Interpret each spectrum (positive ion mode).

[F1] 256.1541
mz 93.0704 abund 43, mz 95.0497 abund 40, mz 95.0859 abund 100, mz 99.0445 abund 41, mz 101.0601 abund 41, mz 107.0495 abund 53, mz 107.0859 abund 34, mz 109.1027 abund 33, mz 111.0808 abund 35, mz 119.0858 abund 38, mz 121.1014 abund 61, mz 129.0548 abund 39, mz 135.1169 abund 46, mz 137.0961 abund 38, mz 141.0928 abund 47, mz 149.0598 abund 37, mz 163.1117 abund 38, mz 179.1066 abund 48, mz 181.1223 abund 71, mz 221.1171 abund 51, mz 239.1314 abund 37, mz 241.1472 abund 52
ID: Ion formula C13H22NO4+; adduct and structure open. Retention time: 2.9 min.
Peak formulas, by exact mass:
  m/z 93.0704 C7H9+
  m/z 95.0497 C6H7O+
  m/z 95.0859 C7H11+
  m/z 99.0445 C5H7O2+
  m/z 101.0601 C5H9O2+
  m/z 107.0495 C7H7O+
  m/z 107.0859 C8H11+
  m/z 111.0808 C7H11O+
  m/z 119.0858 C9H11+
  m/z 129.0548 C6H9O3+
  m/z 135.1169 C10H15+
  m/z 137.0961 C9H13O+
  m/z 163.1117 C11H15O+ (loss of C2H7NO3)
  m/z 179.1066 C11H15O2+ (loss of C2H7NO2)
  m/z 181.1223 C11H17O2+ (loss of C2H5NO2)
  m/z 221.1171 C13H17O3+ (loss of H2O + NH3)

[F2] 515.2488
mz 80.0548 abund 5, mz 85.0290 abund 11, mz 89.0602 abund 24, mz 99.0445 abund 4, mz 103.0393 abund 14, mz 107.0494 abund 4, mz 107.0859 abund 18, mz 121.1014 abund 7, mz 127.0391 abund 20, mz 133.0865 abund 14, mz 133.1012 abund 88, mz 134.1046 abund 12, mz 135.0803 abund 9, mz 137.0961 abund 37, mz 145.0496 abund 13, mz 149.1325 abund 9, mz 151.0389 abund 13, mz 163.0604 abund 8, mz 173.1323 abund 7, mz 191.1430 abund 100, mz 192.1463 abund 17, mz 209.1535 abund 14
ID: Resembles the [M+H]+ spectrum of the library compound (CC1=C(C=CC(C)OC2OC(CO)C(O)C(O)C2OC2OCC(O)(CO)C2O)C(C)(C)CC(=O)C1, m/z 503.2487); the precursor differs by +C. So [M+H]+ of C25H38O11. The scaffold is a hypothesis. Retention time: 3.0 min.
Peak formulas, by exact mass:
  m/z 85.0290 C4H5O2+
  m/z 107.0494 C7H7O+
  m/z 107.0859 C8H11+
  m/z 133.1012 C10H13+
  m/z 137.0961 C9H13O+
  m/z 145.0496 C6H9O4+
  m/z 149.1325 C11H17+
  m/z 173.1323 C13H17+
  m/z 191.1430 C13H19O+
  m/z 209.1535 C13H21O2+

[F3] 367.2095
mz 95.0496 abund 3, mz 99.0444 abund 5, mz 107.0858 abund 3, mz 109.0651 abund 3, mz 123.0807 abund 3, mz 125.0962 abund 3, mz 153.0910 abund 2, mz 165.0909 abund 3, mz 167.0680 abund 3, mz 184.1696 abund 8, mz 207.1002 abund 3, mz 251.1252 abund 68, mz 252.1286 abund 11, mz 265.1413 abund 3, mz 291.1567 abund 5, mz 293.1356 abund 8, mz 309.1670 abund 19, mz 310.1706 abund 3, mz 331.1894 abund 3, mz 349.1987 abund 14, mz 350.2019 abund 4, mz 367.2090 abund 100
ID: Ion formula C18H32NaO6+; adduct and structure open. This ion alone may not settle the call. Retention time: 3.0 min.
Peak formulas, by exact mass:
  m/z 95.0496 C6H7O+
  m/z 99.0444 C5H7O2+
  m/z 107.0858 C8H11+
  m/z 109.0651 C7H9O+
  m/z 165.0909 C10H13O2+
  m/z 167.0680 C7H12NaO3+
  m/z 251.1252 C12H20NaO4+
  m/z 265.1413 C13H22NaO4+
  m/z 291.1567 C15H24NaO4+ (loss of C3H8O2)
  m/z 293.1356 C14H22NaO5+ (loss of C4H10O)
  m/z 309.1670 C15H26NaO5+ (loss of C3H6O)
  m/z 349.1987 C18H30NaO5+ (loss of H2O)
  m/z 367.2090 C18H32NaO6+ (precursor)

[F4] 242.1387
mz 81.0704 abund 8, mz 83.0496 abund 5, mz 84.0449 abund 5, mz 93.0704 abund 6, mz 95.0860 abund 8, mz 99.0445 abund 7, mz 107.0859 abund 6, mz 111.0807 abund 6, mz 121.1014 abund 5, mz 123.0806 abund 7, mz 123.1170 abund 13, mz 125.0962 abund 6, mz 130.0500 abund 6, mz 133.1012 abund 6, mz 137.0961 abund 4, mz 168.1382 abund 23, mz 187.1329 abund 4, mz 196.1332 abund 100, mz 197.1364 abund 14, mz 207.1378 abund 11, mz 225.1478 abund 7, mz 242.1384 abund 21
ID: Ion C12H20NO4+, likely [M+H]+ of C12H19NO4; structure open. Retention time: 3.0 min.
Candidates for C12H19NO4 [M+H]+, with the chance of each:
  7% CCC(C)(C)C(=O)C(=O)N1CCCC1C(=O)O
  4% CCCCCCC(=O)N1C(=O)CCC1C(=O)O (in silico)
  89% not listed
Peak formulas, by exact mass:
  m/z 81.0704 C6H9+
  m/z 83.0496 C5H7O+
  m/z 84.0449 C4H6NO+
  m/z 93.0704 C7H9+
  m/z 95.0860 C7H11+
  m/z 99.0445 C5H7O2+
  m/z 107.0859 C8H11+
  m/z 111.0807 C7H11O+
  m/z 123.1170 C9H15+
  m/z 130.0500 C5H8NO3+
  m/z 133.1012 C10H13+
  m/z 137.0961 C9H13O+
  m/z 168.1382 C10H18NO+ (loss of C2H2O3)
  m/z 187.1329 C10H19O3+ (loss of C2HNO)
  m/z 196.1332 C11H18NO2+ (loss of CH2O2)
  m/z 242.1384 C12H20NO4+ (precursor)

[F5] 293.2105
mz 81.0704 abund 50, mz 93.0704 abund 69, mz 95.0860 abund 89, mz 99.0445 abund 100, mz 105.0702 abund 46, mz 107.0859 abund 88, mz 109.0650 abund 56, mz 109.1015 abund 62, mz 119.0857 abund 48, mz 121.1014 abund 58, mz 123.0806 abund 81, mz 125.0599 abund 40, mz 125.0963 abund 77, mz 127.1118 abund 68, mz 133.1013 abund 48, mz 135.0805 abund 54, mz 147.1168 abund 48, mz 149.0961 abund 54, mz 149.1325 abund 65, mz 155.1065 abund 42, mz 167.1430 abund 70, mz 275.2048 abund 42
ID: Ion formula C18H29O3+; adduct and structure open. Retention time: 3.1 min.
Peak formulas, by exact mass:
  m/z 81.0704 C6H9+
  m/z 93.0704 C7H9+
  m/z 95.0860 C7H11+
  m/z 99.0445 C5H7O2+
  m/z 105.0702 C8H9+
  m/z 107.0859 C8H11+
  m/z 109.0650 C7H9O+
  m/z 109.1015 C8H13+
  m/z 119.0857 C9H11+
  m/z 125.0599 C7H9O2+
  m/z 127.1118 C8H15O+
  m/z 133.1013 C10H13+
  m/z 147.1168 C11H15+
  m/z 149.0961 C10H13O+
  m/z 149.1325 C11H17+
  m/z 155.1065 C9H15O2+
  m/z 167.1430 C11H19O+

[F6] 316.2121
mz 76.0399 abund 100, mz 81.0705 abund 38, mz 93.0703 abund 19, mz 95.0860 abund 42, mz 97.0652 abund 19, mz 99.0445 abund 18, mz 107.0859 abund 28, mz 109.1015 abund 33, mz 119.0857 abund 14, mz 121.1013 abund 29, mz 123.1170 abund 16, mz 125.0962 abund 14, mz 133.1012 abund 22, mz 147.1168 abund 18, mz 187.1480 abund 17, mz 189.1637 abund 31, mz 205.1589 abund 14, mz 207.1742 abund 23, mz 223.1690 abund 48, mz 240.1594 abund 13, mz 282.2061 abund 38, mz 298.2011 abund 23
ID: Ion C16H30NO5+, likely [M+H]+ of C16H29NO5; structure open. Class: Carboxylic acids and derivatives. Retention time: 3.1 min.
Peak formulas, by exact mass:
  m/z 76.0399 C2H6NO2+
  m/z 81.0705 C6H9+
  m/z 93.0703 C7H9+
  m/z 95.0860 C7H11+
  m/z 97.0652 C6H9O+
  m/z 99.0445 C5H7O2+
  m/z 107.0859 C8H11+
  m/z 109.1015 C8H13+
  m/z 119.0857 C9H11+
  m/z 123.1170 C9H15+
  m/z 133.1012 C10H13+
  m/z 147.1168 C11H15+
  m/z 187.1480 C14H19+
  m/z 189.1637 C14H21+
  m/z 205.1589 C14H21O+
  m/z 207.1742 C14H23O+
  m/z 223.1690 C14H23O2+ (loss of C2H7NO3)
  m/z 240.1594 C13H22NO3+ (loss of C3H8O2)
  m/z 298.2011 C16H28NO4+ (loss of H2O)

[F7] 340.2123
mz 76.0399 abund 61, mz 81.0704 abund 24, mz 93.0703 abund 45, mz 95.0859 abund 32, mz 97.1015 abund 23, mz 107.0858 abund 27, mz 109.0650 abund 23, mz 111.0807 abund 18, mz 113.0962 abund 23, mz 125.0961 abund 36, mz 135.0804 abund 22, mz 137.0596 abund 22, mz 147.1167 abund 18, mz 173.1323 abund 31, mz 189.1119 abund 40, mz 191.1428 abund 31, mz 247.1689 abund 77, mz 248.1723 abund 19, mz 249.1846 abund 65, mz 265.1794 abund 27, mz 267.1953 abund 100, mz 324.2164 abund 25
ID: Tentative composition C18H30NO5+. Retention time: 3.1 min.
Peak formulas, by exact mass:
  m/z 76.0399 C2H6NO2+
  m/z 81.0704 C6H9+
  m/z 93.0703 C7H9+
  m/z 95.0859 C7H11+
  m/z 97.1015 C7H13+
  m/z 107.0858 C8H11+
  m/z 109.0650 C7H9O+
  m/z 111.0807 C7H11O+
  m/z 113.0962 C7H13O+
  m/z 137.0596 C8H9O2+
  m/z 147.1167 C11H15+
  m/z 173.1323 C13H17+
  m/z 189.1119 C9H17O4+
  m/z 191.1428 C13H19O+
  m/z 247.1689 C16H23O2+ (loss of C2H7NO3)
  m/z 249.1846 C16H25O2+ (loss of C2H5NO3)
  m/z 265.1794 C16H25O3+ (loss of C2H5NO2)
  m/z 267.1953 C16H27O3+ (loss of C2H3NO2)

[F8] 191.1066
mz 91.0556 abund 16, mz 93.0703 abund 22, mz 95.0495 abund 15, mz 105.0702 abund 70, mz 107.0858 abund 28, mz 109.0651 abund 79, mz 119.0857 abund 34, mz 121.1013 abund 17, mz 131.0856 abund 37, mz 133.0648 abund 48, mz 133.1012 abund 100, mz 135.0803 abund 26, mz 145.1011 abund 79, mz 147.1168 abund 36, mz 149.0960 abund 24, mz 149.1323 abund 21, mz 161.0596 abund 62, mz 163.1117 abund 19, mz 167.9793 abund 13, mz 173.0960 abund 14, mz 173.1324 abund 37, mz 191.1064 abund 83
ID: Ion formula C12H15O2+; adduct and structure open. Retention time: 3.1 min.
Peak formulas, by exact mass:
  m/z 93.0703 C7H9+ (loss of C5H6O2)
  m/z 95.0495 C6H7O+ (loss of C6H8O)
  m/z 105.0702 C8H9+ (loss of C4H6O2)
  m/z 107.0858 C8H11+ (loss of C4H4O2)
  m/z 109.0651 C7H9O+ (loss of C5H6O)
  m/z 119.0857 C9H11+ (loss of C3H4O2)
  m/z 131.0856 C10H11+ (loss of C2H4O2)
  m/z 133.0648 C9H9O+ (loss of C3H6O)
  m/z 133.1012 C10H13+ (loss of C2H2O2)
  m/z 145.1011 C11H13+ (loss of CH2O2)
  m/z 147.1168 C11H15+ (loss of CO2)
  m/z 149.0960 C10H13O+ (loss of C2H2O)
  m/z 161.0596 C10H9O2+ (loss of C2H6)
  m/z 163.1117 C11H15O+ (loss of CO)
  m/z 173.0960 C12H13O+ (loss of H2O)
  m/z 191.1064 C12H15O2+ (precursor)

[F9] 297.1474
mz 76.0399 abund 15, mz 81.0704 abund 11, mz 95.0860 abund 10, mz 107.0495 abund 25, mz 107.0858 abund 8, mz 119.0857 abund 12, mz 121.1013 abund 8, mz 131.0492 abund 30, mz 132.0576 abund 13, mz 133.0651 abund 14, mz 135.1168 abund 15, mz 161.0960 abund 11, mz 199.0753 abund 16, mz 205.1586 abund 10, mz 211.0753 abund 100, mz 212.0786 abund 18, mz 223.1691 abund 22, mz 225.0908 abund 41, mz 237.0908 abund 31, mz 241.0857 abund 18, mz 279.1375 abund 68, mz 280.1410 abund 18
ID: Ion C19H21O3+, likely [M+H]+ of C19H20O3; structure open. Retention time: 3.1 min.
Candidates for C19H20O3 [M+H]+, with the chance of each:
  6% Acerogenin L, O=C1CCCCc2ccc(cc2)Oc2cc(ccc2O)CC1
  4% Oc1ccc2cc1Oc1ccc(cc1)CCC(O)CCC=C2 (in silico)
  90% not listed
Peak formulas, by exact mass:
  m/z 81.0704 C6H9+
  m/z 95.0860 C7H11+
  m/z 107.0495 C7H7O+
  m/z 107.0858 C8H11+
  m/z 119.0857 C9H11+
  m/z 131.0492 C9H7O+
  m/z 132.0576 C9H8O+•
  m/z 133.0651 C9H9O+
  m/z 135.1168 C10H15+
  m/z 161.0960 C11H13O+
  m/z 199.0753 C13H11O2+ (loss of C6H10O)
  m/z 211.0753 C14H11O2+ (loss of C5H10O)
  m/z 225.0908 C15H13O2+ (loss of C4H8O)
  m/z 237.0908 C16H13O2+ (loss of C3H8O)
  m/z 241.0857 C15H13O3+ (loss of C4H8)
  m/z 279.1375 C19H19O2+ (loss of H2O)

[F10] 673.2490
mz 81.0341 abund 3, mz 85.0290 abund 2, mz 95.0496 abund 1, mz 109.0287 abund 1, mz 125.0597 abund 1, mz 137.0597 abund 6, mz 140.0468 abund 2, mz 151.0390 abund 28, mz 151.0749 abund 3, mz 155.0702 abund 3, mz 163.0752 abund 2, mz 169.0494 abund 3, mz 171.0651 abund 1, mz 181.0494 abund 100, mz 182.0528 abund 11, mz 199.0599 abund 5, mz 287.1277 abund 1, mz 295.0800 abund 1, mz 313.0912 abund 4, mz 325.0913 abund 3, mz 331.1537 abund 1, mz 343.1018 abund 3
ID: Ion formula C34H41O14+; adduct and structure open. Retention time: 3.1 min.
Peak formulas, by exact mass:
  m/z 137.0597 C8H9O2+
  m/z 151.0390 C8H7O3+
  m/z 181.0494 C9H9O4+
  m/z 199.0599 C9H11O5+

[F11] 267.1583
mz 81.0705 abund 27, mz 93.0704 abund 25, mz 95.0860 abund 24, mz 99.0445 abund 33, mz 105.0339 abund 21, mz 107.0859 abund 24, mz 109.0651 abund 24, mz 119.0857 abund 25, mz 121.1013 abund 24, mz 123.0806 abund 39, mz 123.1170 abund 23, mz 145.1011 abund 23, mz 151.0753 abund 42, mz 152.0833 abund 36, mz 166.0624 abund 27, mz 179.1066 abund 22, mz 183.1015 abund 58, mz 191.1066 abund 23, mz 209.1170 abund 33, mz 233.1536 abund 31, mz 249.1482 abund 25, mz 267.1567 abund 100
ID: Not annotated. Retention time: 3.2 min.

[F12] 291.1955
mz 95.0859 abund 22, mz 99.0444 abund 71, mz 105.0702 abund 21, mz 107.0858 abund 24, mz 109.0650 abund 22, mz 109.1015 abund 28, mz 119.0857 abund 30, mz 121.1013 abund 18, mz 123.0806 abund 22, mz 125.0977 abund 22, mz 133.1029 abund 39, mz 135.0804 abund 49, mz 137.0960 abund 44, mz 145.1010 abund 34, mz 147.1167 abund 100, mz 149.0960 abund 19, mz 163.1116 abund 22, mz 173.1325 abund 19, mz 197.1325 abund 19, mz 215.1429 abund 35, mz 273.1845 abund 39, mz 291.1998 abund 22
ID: Ion formula C18H27O3+; adduct and structure open. Retention time: 3.2 min.
Peak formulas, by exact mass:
  m/z 95.0859 C7H11+
  m/z 99.0444 C5H7O2+
  m/z 105.0702 C8H9+
  m/z 107.0858 C8H11+
  m/z 109.0650 C7H9O+
  m/z 109.1015 C8H13+
  m/z 119.0857 C9H11+
  m/z 137.0960 C9H13O+
  m/z 145.1010 C11H13+
  m/z 147.1167 C11H15+
  m/z 149.0960 C10H13O+
  m/z 163.1116 C11H15O+
  m/z 173.1325 C13H17+
  m/z 197.1325 C15H17+ (loss of C3H10O3)
  m/z 215.1429 C15H19O+ (loss of C3H8O2)
  m/z 273.1845 C18H25O2+ (loss of H2O)

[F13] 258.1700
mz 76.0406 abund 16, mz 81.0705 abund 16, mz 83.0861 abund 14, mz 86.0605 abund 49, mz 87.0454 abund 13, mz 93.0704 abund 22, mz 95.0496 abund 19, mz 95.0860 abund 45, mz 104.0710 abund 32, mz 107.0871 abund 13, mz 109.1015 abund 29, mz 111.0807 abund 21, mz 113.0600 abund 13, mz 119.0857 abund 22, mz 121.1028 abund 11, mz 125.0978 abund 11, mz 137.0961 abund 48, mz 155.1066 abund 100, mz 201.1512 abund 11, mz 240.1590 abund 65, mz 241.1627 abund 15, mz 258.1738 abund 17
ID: Ion formula C13H24NO4+; adduct and structure open. Retention time: 3.2 min.
Peak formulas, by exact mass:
  m/z 81.0705 C6H9+
  m/z 83.0861 C6H11+
  m/z 86.0605 C4H8NO+
  m/z 93.0704 C7H9+
  m/z 95.0496 C6H7O+
  m/z 95.0860 C7H11+
  m/z 104.0710 C4H10NO2+
  m/z 109.1015 C8H13+
  m/z 111.0807 C7H11O+
  m/z 113.0600 C6H9O2+
  m/z 119.0857 C9H11+
  m/z 137.0961 C9H13O+
  m/z 155.1066 C9H15O2+
  m/z 240.1590 C13H22NO3+ (loss of H2O)

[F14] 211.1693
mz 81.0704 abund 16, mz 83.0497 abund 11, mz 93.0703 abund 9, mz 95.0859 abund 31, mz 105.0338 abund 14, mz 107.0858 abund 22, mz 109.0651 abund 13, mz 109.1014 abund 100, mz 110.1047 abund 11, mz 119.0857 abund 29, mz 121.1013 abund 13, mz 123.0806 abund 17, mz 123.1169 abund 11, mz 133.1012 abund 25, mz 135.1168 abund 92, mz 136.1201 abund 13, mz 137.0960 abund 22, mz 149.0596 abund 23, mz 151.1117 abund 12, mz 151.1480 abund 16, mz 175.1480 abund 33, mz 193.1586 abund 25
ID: Ion formula C13H23O2+; adduct and structure open. Retention time: 3.2 min.
Peak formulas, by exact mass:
  m/z 81.0704 C6H9+
  m/z 83.0497 C5H7O+
  m/z 93.0703 C7H9+
  m/z 95.0859 C7H11+
  m/z 107.0858 C8H11+
  m/z 109.0651 C7H9O+
  m/z 109.1014 C8H13+
  m/z 123.1169 C9H15+ (loss of C4H8O2)
  m/z 133.1012 C10H13+ (loss of C3H10O2)
  m/z 135.1168 C10H15+ (loss of C3H8O2)
  m/z 137.0960 C9H13O+ (loss of C4H10O)
  m/z 151.1117 C10H15O+ (loss of C3H8O)
  m/z 151.1480 C11H19+ (loss of C2H4O2)
  m/z 175.1480 C13H19+ (loss of 2 H2O)
  m/z 193.1586 C13H21O+ (loss of H2O)

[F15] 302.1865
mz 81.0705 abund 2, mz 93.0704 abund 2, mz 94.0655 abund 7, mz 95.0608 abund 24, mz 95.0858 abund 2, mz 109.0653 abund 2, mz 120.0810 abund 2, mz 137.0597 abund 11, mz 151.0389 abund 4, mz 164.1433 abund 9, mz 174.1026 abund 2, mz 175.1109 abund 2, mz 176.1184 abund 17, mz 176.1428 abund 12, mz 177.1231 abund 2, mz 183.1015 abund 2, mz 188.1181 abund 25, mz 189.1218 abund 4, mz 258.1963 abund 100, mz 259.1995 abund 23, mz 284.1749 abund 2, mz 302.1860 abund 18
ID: Formula only (level 4): C17H23N3O2, [M+H]+. Retention time: 3.3 min.
Peak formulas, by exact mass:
  m/z 94.0655 C6H8N+
  m/z 95.0608 C5H7N2+
  m/z 137.0597 C8H9O2+
  m/z 164.1433 C11H18N+
  m/z 176.1184 C10H14N3+
  m/z 176.1428 C12H18N+
  m/z 188.1181 C11H14N3+
  m/z 258.1963 C16H24N3+ (loss of CO2)
  m/z 302.1860 C17H24N3O2+ (precursor)

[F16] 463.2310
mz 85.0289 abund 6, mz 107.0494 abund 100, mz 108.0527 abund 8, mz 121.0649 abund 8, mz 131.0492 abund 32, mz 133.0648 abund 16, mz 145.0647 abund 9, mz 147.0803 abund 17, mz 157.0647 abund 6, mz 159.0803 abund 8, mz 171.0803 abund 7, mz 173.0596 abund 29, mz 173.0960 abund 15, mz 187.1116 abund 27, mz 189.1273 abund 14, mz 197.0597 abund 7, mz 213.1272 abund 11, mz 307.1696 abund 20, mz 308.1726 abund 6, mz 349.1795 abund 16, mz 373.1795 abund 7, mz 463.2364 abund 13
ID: Level 3: C25H34O8 | [M+H]+ | 2-[1,7-bis(4-hydroxyphenyl)heptan-3-yloxy]-6-(hydroxymethyl)oxane-3,4,5-triol or isomer | OCC1OC(OC(CCCCc2ccc(O)cc2)CCc2ccc(O)cc2)C(O)C(O)C1O. Class: Phenylpropanoids and polyketides / Diarylheptanoids. Retention time: 3.3 min.
Peak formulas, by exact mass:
  m/z 85.0289 C4H5O2+
  m/z 107.0494 C7H7O+
  m/z 121.0649 C8H9O+
  m/z 131.0492 C9H7O+
  m/z 133.0648 C9H9O+
  m/z 145.0647 C10H9O+
  m/z 147.0803 C10H11O+
  m/z 157.0647 C11H9O+
  m/z 159.0803 C11H11O+
  m/z 171.0803 C12H11O+
  m/z 173.0596 C11H9O2+
  m/z 173.0960 C12H13O+
  m/z 187.1116 C13H15O+
  m/z 189.1273 C13H17O+
  m/z 197.0597 C13H9O2+
  m/z 213.1272 C15H17O+
  m/z 349.1795 C23H25O3+
  m/z 373.1795 C25H25O3+ (loss of H10O5)
  m/z 463.2364 C25H35O8+ (precursor)

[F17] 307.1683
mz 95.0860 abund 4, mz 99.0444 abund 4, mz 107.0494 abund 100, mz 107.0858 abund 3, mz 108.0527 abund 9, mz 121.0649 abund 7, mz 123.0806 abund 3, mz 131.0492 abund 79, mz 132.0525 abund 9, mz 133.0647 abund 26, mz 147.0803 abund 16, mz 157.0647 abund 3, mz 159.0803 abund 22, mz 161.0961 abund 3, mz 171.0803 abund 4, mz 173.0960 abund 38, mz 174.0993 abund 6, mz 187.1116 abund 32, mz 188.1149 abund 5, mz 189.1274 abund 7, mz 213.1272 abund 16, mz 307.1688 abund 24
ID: Ion formula C21H23O2+; adduct and structure open. Retention time: 3.3 min.
Peak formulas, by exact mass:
  m/z 99.0444 C5H7O2+
  m/z 107.0494 C7H7O+
  m/z 121.0649 C8H9O+
  m/z 131.0492 C9H7O+
  m/z 133.0647 C9H9O+
  m/z 147.0803 C10H11O+
  m/z 159.0803 C11H11O+
  m/z 173.0960 C12H13O+
  m/z 187.1116 C13H15O+
  m/z 189.1274 C13H17O+
  m/z 213.1272 C15H17O+ (loss of C6H6O)
  m/z 307.1688 C21H23O2+ (precursor)

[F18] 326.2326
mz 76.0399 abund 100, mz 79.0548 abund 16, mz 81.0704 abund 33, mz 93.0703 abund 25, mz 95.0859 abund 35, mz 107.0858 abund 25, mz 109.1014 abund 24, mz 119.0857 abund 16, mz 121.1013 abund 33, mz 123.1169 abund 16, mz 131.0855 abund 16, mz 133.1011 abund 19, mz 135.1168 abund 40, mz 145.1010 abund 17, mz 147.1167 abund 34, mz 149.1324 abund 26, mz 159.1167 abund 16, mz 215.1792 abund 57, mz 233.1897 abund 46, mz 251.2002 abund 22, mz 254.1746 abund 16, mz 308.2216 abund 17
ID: Ion formula C18H32NO4+; adduct and structure open. Class: Carboxylic acids and derivatives. Retention time: 3.3 min.
Peak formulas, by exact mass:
  m/z 76.0399 C2H6NO2+
  m/z 79.0548 C6H7+
  m/z 81.0704 C6H9+
  m/z 93.0703 C7H9+
  m/z 95.0859 C7H11+
  m/z 107.0858 C8H11+
  m/z 109.1014 C8H13+
  m/z 119.0857 C9H11+
  m/z 123.1169 C9H15+
  m/z 131.0855 C10H11+
  m/z 133.1011 C10H13+
  m/z 135.1168 C10H15+
  m/z 145.1010 C11H13+
  m/z 147.1167 C11H15+
  m/z 149.1324 C11H17+
  m/z 159.1167 C12H15+
  m/z 215.1792 C16H23+
  m/z 233.1897 C16H25O+ (loss of C2H7NO3)
  m/z 251.2002 C16H27O2+ (loss of C2H5NO2)
  m/z 254.1746 C14H24NO3+ (loss of C4H8O)
  m/z 308.2216 C18H30NO3+ (loss of H2O)

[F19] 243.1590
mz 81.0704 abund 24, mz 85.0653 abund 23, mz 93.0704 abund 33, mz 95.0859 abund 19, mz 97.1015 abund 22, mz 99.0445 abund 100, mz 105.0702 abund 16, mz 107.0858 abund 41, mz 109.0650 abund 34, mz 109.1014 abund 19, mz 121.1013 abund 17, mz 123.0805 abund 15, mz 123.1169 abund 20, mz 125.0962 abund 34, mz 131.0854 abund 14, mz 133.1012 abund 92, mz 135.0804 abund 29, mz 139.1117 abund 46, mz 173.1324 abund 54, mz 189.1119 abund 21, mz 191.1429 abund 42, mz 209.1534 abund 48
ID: Ion C13H23O4+, likely [M+H]+ of C13H22O4; structure open. Retention time: 3.3 min.
Peak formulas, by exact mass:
  m/z 81.0704 C6H9+
  m/z 85.0653 C5H9O+
  m/z 93.0704 C7H9+
  m/z 95.0859 C7H11+
  m/z 97.1015 C7H13+
  m/z 99.0445 C5H7O2+
  m/z 105.0702 C8H9+
  m/z 107.0858 C8H11+
  m/z 109.0650 C7H9O+
  m/z 109.1014 C8H13+
  m/z 123.1169 C9H15+
  m/z 131.0854 C10H11+
  m/z 133.1012 C10H13+
  m/z 139.1117 C9H15O+
  m/z 189.1119 C9H17O4+ (loss of C4H6)

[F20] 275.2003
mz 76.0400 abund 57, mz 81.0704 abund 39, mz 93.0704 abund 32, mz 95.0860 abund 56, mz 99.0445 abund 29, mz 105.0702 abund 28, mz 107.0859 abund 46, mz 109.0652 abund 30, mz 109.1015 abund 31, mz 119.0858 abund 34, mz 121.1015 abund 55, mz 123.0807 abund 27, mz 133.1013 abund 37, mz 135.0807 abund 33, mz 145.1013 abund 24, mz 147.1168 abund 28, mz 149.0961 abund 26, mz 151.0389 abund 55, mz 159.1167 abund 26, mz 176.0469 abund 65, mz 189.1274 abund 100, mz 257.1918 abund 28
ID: Ion formula C18H27O2+; adduct and structure open. Retention time: 3.4 min.
Peak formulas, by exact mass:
  m/z 81.0704 C6H9+
  m/z 93.0704 C7H9+
  m/z 95.0860 C7H11+
  m/z 99.0445 C5H7O2+
  m/z 105.0702 C8H9+
  m/z 107.0859 C8H11+
  m/z 109.0652 C7H9O+
  m/z 109.1015 C8H13+
  m/z 119.0858 C9H11+
  m/z 133.1013 C10H13+
  m/z 145.1013 C11H13+
  m/z 147.1168 C11H15+
  m/z 149.0961 C10H13O+
  m/z 159.1167 C12H15+
  m/z 189.1274 C13H17O+ (loss of C5H10O)

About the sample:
Species: Homo sapiens
Mass spectrometer: Q Exactive
Preparation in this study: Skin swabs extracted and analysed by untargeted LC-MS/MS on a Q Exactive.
Material: skin swab
Project: MS Person Group 2
